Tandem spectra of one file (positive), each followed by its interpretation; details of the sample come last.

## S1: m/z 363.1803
over 25%: 157.1009 [C12H13+], 171.1166 [C13H15+], 173.0966 [C12H13O+], 239.1426, 257.1539 [C17H21O2+], 271.1695 [C18H23O2+ (loss of C2H4O4)], 281.1534, 285.1486 [C18H21O3+ (loss of C2H6O3)], 299.1644 [C19H23O3+ (loss of CH2O2 + H2O)], 303.1595 [C18H23O4+ (loss of C2H4O2)], 317.1748, 327.1590, 345.1700 [C20H25O5+ (loss of H2O)], 363.1803 [C20H27O6+ precursor]. up to 25%: 93.0705 [C7H9+], 105.0704 [C8H9+], 107.0860 [C8H11+], 119.0859 [C9H11+], 121.1015 [C9H13+], 131.0861 [C10H11+], 133.1013 [C10H13+], 135.0806 [C9H11O+], 145.1011 [C11H13+], 159.1171 [C12H15+], 175.1120 [C12H15O+], 187.1120 [C13H15O+], 197.1331 [C15H17+], 199.1123 [C14H15O+], 211.1119 [C15H15O+], 215.1067 [C14H15O2+], 225.1283 [C16H17O+], 229.1224 [C15H17O2+], 243.1382 [C16H19O2+], 253.1590 [C18H21O+], 267.1381 [C18H19O2+ (loss of C2H8O4)], 346.1737.
Ion C20H27O6+, likely [M+H]+ of C20H26O6; structure open. RT 7.5 min.

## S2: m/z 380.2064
over 25%: 257.1536 [C17H21O2+], 299.1646 [C19H23O3+ (loss of CH7NO3)], 303.1591, 317.1749 [C19H25O4+ (loss of CH5NO2)], 327.1592 [C20H23O4+ (loss of 2 H2O + NH3)], 345.1700 [C20H25O5+ (loss of H2O + NH3)], 363.1809 [C20H27O6+ (loss of NH3)]. up to 25%: 107.0858 [C8H11+], 119.0859 [C9H11+], 121.1013 [C9H13+], 133.1016 [C10H13+], 145.1017 [C11H13+], 157.1015 [C12H13+], 159.1169 [C12H15+], 161.0966 [C11H13O+], 171.1169 [C13H15+], 187.1112, 211.1478, 217.1220, 225.1280, 229.1226 [C15H17O2+], 239.1443 [C17H19O+], 243.1376, 253.1588 [C18H21O+], 267.1379 [C18H19O2+], 271.1697 [C18H23O2+], 281.1539 [C19H21O2+ (loss of CH9NO4)], 285.1488 [C18H21O3+ (loss of C2H9NO3)], 299.1286 [C18H19O4+ (loss of C2H11NO2)], 303.1228 [C17H19O5+ (loss of C3H11NO)], 317.1384 [C18H21O5+ (loss of C2H9NO)], 331.1539, 345.1327, 345.2068, 363.1428, 380.2078 [C20H30NO6+ precursor].
Ion C20H30NO6+, likely [M+NH4]+ of C20H26O6; structure open. RT 7.5 min.

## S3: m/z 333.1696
over 25%: 107.0859 [C8H11+], 119.0857 [C9H11+], 157.1011 [C12H13+], 171.1168 [C13H15+], 227.1430 [C16H19O+], 255.1378, 269.1539 [C18H21O2+ (loss of CH2O2 + H2O)], 287.1645 [C18H23O3+ (loss of CH2O2)], 297.1488 [C19H21O3+ (loss of 2 H2O)], 315.1591 [C19H23O4+ (loss of H2O)], 333.1698 [C19H25O5+ precursor]. up to 25%: 93.0705 [C7H9+], 109.0652 [C7H9O+], 121.1016 [C9H13+], 131.0858 [C10H11+], 133.1014 [C10H13+], 145.1012 [C11H13+], 149.0964 [C10H13O+], 159.1166 [C12H15+], 161.0961 [C11H13O+], 173.0961 [C12H13O+], 175.0756 [C11H11O2+], 185.1323 [C14H17+], 187.1122 [C13H15O+], 199.1117 [C14H15O+], 209.1325 [C16H17+], 213.1272 [C15H17O+], 215.1067 [C14H15O2+], 217.1226 [C14H17O2+], 227.1074 [C15H15O2+], 241.1223 [C16H17O2+ (loss of C3H8O3)], 241.1594 [C17H21O+ (loss of C2H4O4)], 245.1532, 259.1699 [C17H23O2+ (loss of C2H2O3)], 273.1489 [C17H21O3+ (loss of C2H4O2)], 315.1955.
The ion is C19H25O5+. RT 7.6 min.

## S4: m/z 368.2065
over 25%: 273.1487 [C17H21O3+ (loss of C2H9NO3)], 287.1638, 305.1751 [C18H25O4+ (loss of CH5NO2)], 315.1592 [C19H23O4+ (loss of 2 H2O + NH3)], 333.1694, 351.1805 [C19H27O6+ (loss of NH3)]. up to 25%: 107.0859 [C8H11+], 121.1013 [C9H13+], 149.0965 [C10H13O+], 157.1012 [C12H13+], 159.1168 [C12H15+], 171.1170 [C13H15+], 173.0968 [C12H13O+], 185.1324 [C14H17+], 187.1118 [C13H15O+], 213.1274, 217.1225 [C14H17O2+], 227.1428, 231.1380 [C15H19O2+], 241.1579, 245.1170, 245.1539 [C16H21O2+], 255.1379 [C17H19O2+], 259.1346 [C16H19O3+], 259.1695 [C17H23O2+], 269.1539 [C18H21O2+ (loss of CH9NO4)], 291.1597 [C17H23O4+ (loss of C2H7NO2)], 301.1438 [C18H21O4+ (loss of CH9NO2)], 305.1387 [C17H21O5+ (loss of C2H9NO)], 309.1699 [C17H25O5+ (loss of C2H5NO)], 315.1955, 319.1547 [C18H23O5+ (loss of CH7NO)], 333.1328, 333.2062, 351.1424, 368.2076 [C19H30NO6+ precursor].
Ion C19H30NO6+, likely [M+NH4]+ of C19H26O6; structure open. RT 7.6 min.

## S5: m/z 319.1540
over 25%: 157.1012 [C12H13+], 199.1122 [C14H15O+], 213.1279 [C15H17O+], 231.1375, 241.1222 [C16H17O2+ (loss of C2H6O3)], 255.1386 [C17H19O2+ (loss of CH2O2 + H2O)], 259.1332 [C16H19O3+ (loss of C2H4O2)], 273.1487 [C17H21O3+ (loss of CH2O2)], 301.1436 [C18H21O4+ (loss of H2O)], 301.1799, 319.1541 [C18H23O5+ precursor]. up to 25%: 81.0705 [C6H9+], 105.0702 [C8H9+], 107.0860 [C8H11+], 109.0651 [C7H9O+], 119.0858 [C9H11+], 133.1013 [C10H13+], 145.1012 [C11H13+], 159.0804 [C11H11O+], 159.1170 [C12H15+], 161.0963 [C11H13O+], 171.1169 [C13H15+], 173.0964 [C12H13O+], 173.1326 [C13H17+], 175.1118 [C12H15O+], 183.1165, 185.0961 [C13H13O+], 185.1325 [C14H17+], 217.1219, 227.1435 [C16H19O+ (loss of C2H4O4)], 245.1536 [C16H21O2+ (loss of C2H2O3)], 255.1742, 257.1534, 273.1847, 283.1333 [C18H19O3+ (loss of 2 H2O)], 283.1695.
The ion is C18H23O5+. RT 7.6 min.

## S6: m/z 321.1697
over 25%: 173.1327 [C13H17+], 215.1430 [C15H19O+], 243.1381 [C16H19O2+ (loss of C2H6O3)], 257.1541 [C17H21O2+ (loss of CH2O2 + H2O)], 261.1489 [C16H21O3+ (loss of C2H4O2)], 275.1646 [C17H23O3+ (loss of CH2O2)], 285.1492 [C18H21O3+ (loss of 2 H2O)], 303.1594 [C18H23O4+ (loss of H2O)], 321.1701 [C18H25O5+ precursor]. up to 25%: 95.0859 [C7H11+], 105.0702 [C8H9+], 107.0859 [C8H11+], 109.1019 [C8H13+], 119.0859 [C9H11+], 121.1013 [C9H13+], 131.0858 [C10H11+], 133.1015 [C10H13+], 145.1011 [C11H13+], 149.0961 [C10H13O+], 157.1012 [C12H13+], 159.1170 [C12H15+], 161.0963 [C11H13O+], 171.1171 [C13H15+], 173.0959 [C12H13O+], 175.1121 [C12H15O+], 187.1119 [C13H15O+], 191.1063 [C12H15O2+], 197.1325 [C15H17+], 201.0912 [C13H13O2+], 201.1279 [C14H17O+], 203.1068 [C13H15O2+], 215.1072 [C14H15O2+], 219.1018 [C13H15O3+], 229.1224 [C15H17O2+ (loss of C3H8O3)], 229.1584, 303.1235.
Ion C18H25O5+, likely [M+H]+ of C18H24O5; structure open. RT 7.6 min.

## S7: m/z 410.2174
over 25%: 269.1537 [C18H21O2+], 297.1488 [C19H21O3+], 315.1591 [C19H23O4+ (loss of C2H9NO3)], 329.1748 [C20H25O4+ (loss of CH7NO3)], 333.1697, 343.1535, 347.1483, 347.1856 [C20H27O5+ (loss of CH5NO2)], 357.1629, 361.1648 [C20H25O6+ (loss of CH7NO)], 374.2216, 375.1414, 375.1806 [C21H27O6+ (loss of H2O + NH3)], 393.1930 [C21H29O7+ (loss of NH3)]. up to 25%: 81.0705 [C6H9+], 86.0970, 105.0704 [C8H9+], 107.0860 [C8H11+], 109.0651 [C7H9O+], 119.0858 [C9H11+], 145.1014 [C11H13+], 171.1171 [C13H15+], 241.1232, 255.1367, 273.1485 [C17H21O3+], 283.1690, 287.1289, 287.1641, 301.1432, 301.1801 [C19H25O3+], 311.1641, 329.1377, 339.1585, 357.2031, 375.2184, 393.1523.
Ion C21H32NO7+, likely [M+NH4]+ of C21H28O7; structure open. RT 7.6 min.

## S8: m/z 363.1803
over 25%: 107.0860 [C8H11+], 119.0858 [C9H11+], 133.1014 [C10H13+], 135.0808 [C9H11O+], 145.1012 [C11H13+], 157.1012 [C12H13+], 171.1166 [C13H15+], 173.0963 [C12H13O+], 197.1326 [C15H17+], 211.1120 [C15H15O+], 225.1273 [C16H17O+], 239.1434 [C17H19O+], 243.1385 [C16H19O2+], 257.1538 [C17H21O2+], 271.1696 [C18H23O2+ (loss of C2H4O4)], 281.1540 [C19H21O2+ (loss of CH6O4)], 285.1487 [C18H21O3+ (loss of C2H6O3)], 299.1644 [C19H23O3+ (loss of CH2O2 + H2O)], 303.1594 [C18H23O4+ (loss of C2H4O2)], 317.1750 [C19H25O4+ (loss of CH2O2)], 327.1594 [C20H23O4+ (loss of 2 H2O)], 345.1701 [C20H25O5+ (loss of H2O)], 363.1803 [C20H27O6+ precursor]. up to 25%: 81.0705 [C6H9+], 147.0804 [C10H11O+], 159.1172 [C12H15+], 185.1325 [C14H17+], 187.1122 [C13H15O+], 201.1267, 211.1473, 213.1278 [C15H17O+], 215.1070 [C14H15O2+], 229.1229 [C15H17O2+], 271.1333 [C17H19O3+ (loss of C3H8O3)], 331.1550 [C19H23O5+ (loss of CH4O)], 346.1717.
The ion is C20H27O6+. RT 7.6 min.

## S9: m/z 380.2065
over 25%: 271.1691, 285.1487 [C18H21O3+ (loss of C2H9NO3)], 299.1642, 303.1592 [C18H23O4+ (loss of C2H7NO2)], 317.1749 [C19H25O4+ (loss of CH5NO2)], 327.1591, 345.1697 [C20H25O5+ (loss of H2O + NH3)], 363.1804 [C20H27O6+ (loss of NH3)]. up to 25%: 81.0704 [C6H9+], 107.0861 [C8H11+], 119.0859 [C9H11+], 121.1014 [C9H13+], 133.1013 [C10H13+], 157.1011 [C12H13+], 159.1170 [C12H15+], 171.1169 [C13H15+], 183.1169 [C14H15+], 197.1328 [C15H17+], 211.1481 [C16H19+], 225.1277, 229.1230 [C15H17O2+], 239.1445 [C17H19O+], 243.1382 [C16H19O2+], 253.1587 [C18H21O+], 257.1535 [C17H21O2+], 267.1378, 271.1332 [C17H19O3+], 281.1539 [C19H21O2+ (loss of CH9NO4)], 301.1799 [C19H25O3+ (loss of CH5NO3)], 313.1440 [C19H21O4+ (loss of CH9NO2)], 317.1381, 331.1541 [C19H23O5+ (loss of CH7NO)], 345.1329, 345.2067, 363.1418, 380.2086 [C20H30NO6+ precursor].
Ion C20H30NO6+, likely [M+NH4]+ of C20H26O6; structure open. RT 7.6 min.

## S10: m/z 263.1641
over 25%: 263.1641 [C16H23O3+ precursor]. up to 25%: 81.0706 [C6H9+], 95.0495, 105.0703 [C8H9+], 107.0857 [C8H11+], 109.0651 [C7H9O+], 119.0858 [C9H11+], 121.1014 [C9H13+], 131.0857 [C10H11+], 133.1013 [C10H13+], 135.0806 [C9H11O+], 137.0963 [C9H13O+], 143.0857 [C11H11+], 145.1013 [C11H13+], 147.0806 [C10H11O+], 157.1015 [C12H13+], 159.0807, 159.1169 [C12H15+], 161.0962 [C11H13O+], 171.1171 [C13H15+ (loss of C3H8O3)], 173.1328 [C13H17+ (loss of C3H6O3)], 175.1122 [C12H15O+ (loss of C4H8O2)], 177.0911, 185.1326 [C14H17+ (loss of C2H6O3)], 189.0911 [C12H13O2+ (loss of C4H10O)], 189.1273 [C13H17O+ (loss of C3H6O2)], 199.1114, 199.1479 [C15H19+ (loss of CH2O2 + H2O)], 203.1069 [C13H15O2+ (loss of C3H8O)], 203.1430 [C14H19O+ (loss of C2H4O2)], 207.1016, 217.1223 [C14H17O2+ (loss of C2H6O)], 217.1577, 227.1427, 245.1171, 245.1537 [C16H21O2+ (loss of H2O)].
Level 3: related to the [M+H]+ ion of parthenolide, C=C1C(=O)OC2C1CCC(C)=CCCC1(C)OC21, with +CH2 (+14.0157 Da). Formula C16H22O3, [M+H]+. The link is tentative. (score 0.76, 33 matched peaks). RT 7.6 min.

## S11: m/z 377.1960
over 25%: 93.0706 [C7H9+], 95.0860 [C7H11+], 105.0705 [C8H9+], 107.0861 [C8H11+], 109.0652 [C7H9O+], 119.0859 [C9H11+], 131.0855 [C10H11+], 133.1012 [C10H13+], 145.1013 [C11H13+], 157.1012 [C12H13+], 159.1172 [C12H15+], 161.0958 [C11H13O+], 171.1166 [C13H15+], 173.0963 [C12H13O+], 175.1122 [C12H15O+], 183.1172 [C14H15+], 197.1330 [C15H17+], 215.1067 [C14H15O2+], 225.1278 [C16H17O+], 229.1223 [C15H17O2+], 239.1431 [C17H19O+], 253.1584, 271.1693 [C18H23O2+], 281.1539 [C19H21O2+ (loss of C2H8O4)], 285.1489 [C18H21O3+ (loss of C3H8O3)], 285.1850 [C19H25O2+ (loss of C2H4O4)], 295.1696 [C20H23O2+ (loss of CH6O4)], 299.1284 [C18H19O4+ (loss of C3H10O2)], 299.1644 [C19H23O3+ (loss of C2H6O3)], 313.1441 [C19H21O4+ (loss of C2H8O2)], 313.1802 [C20H25O3+ (loss of CH2O2 + H2O)], 331.1907 [C20H27O4+ (loss of CH2O2)], 341.1749 [C21H25O4+ (loss of 2 H2O)], 359.1478, 359.1857 [C21H27O5+ (loss of H2O)], 377.1965 [C21H29O6+ precursor].
Ion C21H29O6+, likely [M+H]+ of C21H28O6; structure open. RT 7.6 min.

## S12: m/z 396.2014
over 25%: 237.1475, 301.1442 [C18H21O4+ (loss of C2H9NO3)], 315.1594 [C19H23O4+ (loss of CH7NO3)], 315.1958, 319.1544 [C18H23O5+ (loss of C2H7NO2)], 333.1701 [C19H25O5+ (loss of CH5NO2)], 343.1540, 343.1916, 347.1493 [C19H23O6+ (loss of CH7NO)], 361.1643, 361.2021, 379.1758 [C20H27O7+ (loss of NH3)]. up to 25%: 107.0495 [C7H7O+], 107.0859 [C8H11+], 121.1015 [C9H13+], 133.1015 [C10H13+], 135.0802 [C9H11O+], 159.1167 [C12H15+], 171.1167 [C13H15+], 185.1321, 229.1439 [C12H21O4+], 241.1227, 245.1532, 255.1388 [C17H19O2+], 259.1327, 269.1541 [C18H21O2+], 273.1497 [C17H21O3+], 283.1333 [C18H19O3+], 283.1699 [C19H23O2+], 287.1284 [C17H19O4+], 287.1647 [C18H23O3+], 297.1486 [C19H21O3+ (loss of CH9NO4)], 297.1854, 301.1799 [C19H25O3+ (loss of CH5NO4)], 329.1390 [C19H21O5+ (loss of CH9NO2)], 379.2130.
Ion C20H30NO7+, likely [M+NH4]+ of C20H26O7; structure open. RT 7.7 min.

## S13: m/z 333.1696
over 25%: 107.0860 [C8H11+], 109.0652 [C7H9O+], 119.0859 [C9H11+], 145.1012 [C11H13+], 157.1011 [C12H13+], 159.1170 [C12H15+], 171.1171 [C13H15+], 185.1322 [C14H17+], 213.1269, 227.1430 [C16H19O+], 241.1588 [C17H21O+ (loss of C2H4O4)], 255.1380 [C17H19O2+ (loss of C2H6O3)], 269.1537 [C18H21O2+ (loss of CH2O2 + H2O)], 273.1487 [C17H21O3+ (loss of C2H4O2)], 287.1644 [C18H23O3+ (loss of CH2O2)], 297.1482, 315.1593 [C19H23O4+ (loss of H2O)], 315.1955, 333.1696 [C19H25O5+ precursor]. up to 25%: 95.0863 [C7H11+], 105.0704 [C8H9+], 131.0857 [C10H11+], 133.1012 [C10H13+], 135.0811 [C9H11O+], 143.0856 [C11H11+], 149.0961 [C10H13O+], 161.0959 [C11H13O+], 173.0960 [C12H13O+], 183.1172 [C14H15+], 187.1120 [C13H15O+], 199.1119 [C14H15O+], 227.1073 [C15H15O2+], 231.1371, 241.1222 [C16H17O2+ (loss of C3H8O3)], 245.1537 [C16H21O2+ (loss of C3H4O3)], 297.1851.
The ion is C19H25O5+. RT 7.7 min.

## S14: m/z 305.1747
over 25%: 245.1534, 259.1696 [C17H23O2+ (loss of CH2O2)], 287.1649 [C18H23O3+ (loss of H2O)], 305.1754 [C18H25O4+ precursor]. up to 25%: 105.0703 [C8H9+], 107.0861 [C8H11+], 109.0651 [C7H9O+], 111.0808 [C7H11O+], 119.0856 [C9H11+], 121.1017 [C9H13+], 133.1017 [C10H13+], 145.1012 [C11H13+], 157.1011 [C12H13+], 159.1168 [C12H15+], 161.0962 [C11H13O+], 171.1169 [C13H15+], 173.0961 [C12H13O+], 175.1117 [C12H15O+], 185.0963 [C13H13O+], 185.1323 [C14H17+], 187.1117 [C13H15O+], 199.1123 [C14H15O+], 199.1486 [C15H19+], 203.1067 [C13H15O2+], 213.1279 [C15H17O+ (loss of C3H8O3)], 217.1226 [C14H17O2+ (loss of C4H8O2)], 217.1575, 227.1068 [C15H15O2+ (loss of C3H10O2)], 227.1429 [C16H19O+ (loss of C2H6O3)], 231.1013, 231.1368, 241.1587 [C17H21O+ (loss of CH2O2 + H2O)], 245.1165, 259.1324, 269.1540 [C18H21O2+ (loss of 2 H2O)], 287.1285.
The ion is C18H25O4+. RT 7.7 min.

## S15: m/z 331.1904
over 25%: 313.1802 [C20H25O3+ (loss of H2O)], 331.1906 [C20H27O4+ precursor]. up to 25%: 93.0706 [C7H9+], 95.0861 [C7H11+], 107.0860 [C8H11+], 119.0858 [C9H11+], 133.1010 [C10H13+], 135.0805 [C9H11O+], 143.0859 [C11H11+], 149.0963 [C10H13O+], 157.1012 [C12H13+], 161.0964 [C11H13O+], 171.1167 [C13H15+], 173.0964 [C12H13O+], 177.0908 [C11H13O2+], 183.1171 [C14H15+], 187.1117 [C13H15O+], 201.1273 [C14H17O+], 211.1124 [C15H15O+], 211.1483 [C16H19+], 215.1074 [C14H15O2+], 225.1277 [C16H17O+], 225.1634, 229.1226 [C15H17O2+], 243.1382 [C16H19O2+ (loss of C4H8O2)], 253.1223 [C17H17O2+ (loss of C3H10O2)], 253.1590 [C18H21O+ (loss of C2H6O3)], 257.1160, 257.1544 [C17H21O2+ (loss of C3H6O2)], 267.1389 [C18H19O2+ (loss of C2H8O2)], 271.1337 [C17H19O3+ (loss of C3H8O)], 271.1696 [C18H23O2+ (loss of C2H4O2)], 285.1488 [C18H21O3+ (loss of C2H6O)], 285.1852 [C19H25O2+ (loss of CH2O2)], 295.1697 [C20H23O2+ (loss of 2 H2O)], 313.1438.
The ion is C20H27O4+. RT 7.7 min.

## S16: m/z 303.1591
over 25%: 243.1379 [C16H19O2+ (loss of C2H4O2)], 257.1540 [C17H21O2+ (loss of CH2O2)], 285.1487 [C18H21O3+ (loss of H2O)], 303.1592 [C18H23O4+ precursor]. up to 25%: 81.0705 [C6H9+], 95.0860 [C7H11+], 105.0704 [C8H9+], 107.0861 [C8H11+], 109.0652 [C7H9O+], 119.0859 [C9H11+], 143.0858 [C11H11+], 145.1015 [C11H13+], 147.0806 [C10H11O+], 157.1013 [C12H13+], 159.1170 [C12H15+], 169.1015 [C13H13+], 171.1167 [C13H15+], 173.0961 [C12H13O+], 183.1173 [C14H15+], 187.1123 [C13H15O+], 189.0912 [C12H13O2+], 197.1328 [C15H17+], 201.0909 [C13H13O2+], 201.1265, 203.1066 [C13H15O2+], 211.1122 [C15H15O+ (loss of C3H8O3)], 211.1478, 215.1068 [C14H15O2+ (loss of C4H8O2)], 215.1431 [C15H19O+ (loss of C3H4O3)], 225.1277 [C16H17O+ (loss of C2H6O3)], 229.1215, 229.1577, 239.1431 [C17H19O+ (loss of CH2O2 + H2O)], 243.1012, 285.1144, 285.1850.
The ion is C18H23O4+. RT 7.7 min.

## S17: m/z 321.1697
over 25%: 107.0859 [C8H11+], 119.0858 [C9H11+], 121.1015 [C9H13+], 145.1012 [C11H13+], 159.1170 [C12H15+], 171.1166 [C13H15+], 173.0961 [C12H13O+], 173.1326 [C13H17+], 201.1270, 215.1430 [C15H19O+], 243.1379 [C16H19O2+ (loss of C2H6O3)], 257.1540 [C17H21O2+ (loss of CH2O2 + H2O)], 261.1490 [C16H21O3+ (loss of C2H4O2)], 275.1643 [C17H23O3+ (loss of CH2O2)], 285.1486 [C18H21O3+ (loss of 2 H2O)], 302.2114, 302.7134, 303.1591 [C18H23O4+ (loss of H2O)], 321.1696 [C18H25O5+ precursor]. up to 25%: 95.0861 [C7H11+], 105.0704 [C8H9+], 109.0652 [C7H9O+], 133.1013 [C10H13+], 135.0806 [C9H11O+], 147.1171 [C11H15+], 157.1013 [C12H13+], 159.0809 [C11H11O+], 161.0962 [C11H13O+], 177.0912 [C11H13O2+], 187.1116 [C13H15O+], 197.1327 [C15H17+], 201.0913 [C13H13O2+], 215.1077 [C14H15O2+], 229.1220, 229.1592 [C16H21O+ (loss of C2H4O4)], 243.1015 [C15H15O3+ (loss of C3H10O2)].
Ion C18H25O5+, likely [M+H]+ of C18H24O5; structure open. RT 7.7 min.

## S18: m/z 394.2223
over 25%: 299.1643 [C19H23O3+ (loss of C2H9NO3)], 313.1800 [C20H25O3+ (loss of CH7NO3)], 317.1381, 331.1535, 331.1907 [C20H27O4+ (loss of CH5NO2)], 341.1749 [C21H25O4+ (loss of 2 H2O + NH3)], 345.1706 [C20H25O5+ (loss of CH7NO)], 359.1474, 359.1858 [C21H27O5+ (loss of H2O + NH3)], 377.1579, 377.1966 [C21H29O6+ (loss of NH3)]. up to 25%: 107.0860 [C8H11+], 119.0857 [C9H11+], 133.1012 [C10H13+], 147.1172 [C11H15+], 157.1019 [C12H13+], 159.1170 [C12H15+], 171.1171 [C13H15+], 211.1118 [C15H15O+], 229.1230 [C15H17O2+], 243.1387 [C16H19O2+], 253.1223, 257.1530, 271.1376, 271.1664, 281.1530, 285.1489 [C18H21O3+], 285.1851 [C19H25O2+], 295.1696 [C20H23O2+ (loss of CH9NO4)], 299.1281 [C18H19O4+ (loss of C3H13NO2)], 313.1435 [C19H21O4+ (loss of C2H11NO2)], 317.1747, 323.1642, 327.1597 [C20H23O4+ (loss of CH9NO2)], 341.1376, 394.2241 [C21H32NO6+ precursor].
Ion C21H32NO6+, likely [M+NH4]+ of C21H28O6; structure open. RT 7.7 min.

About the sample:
Source given for the study: environmental samples
MS platform: Q Exactive
Preparation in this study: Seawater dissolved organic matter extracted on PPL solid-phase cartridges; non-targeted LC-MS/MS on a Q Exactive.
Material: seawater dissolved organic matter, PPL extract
Extract: PPL solid-phase extraction
Setting: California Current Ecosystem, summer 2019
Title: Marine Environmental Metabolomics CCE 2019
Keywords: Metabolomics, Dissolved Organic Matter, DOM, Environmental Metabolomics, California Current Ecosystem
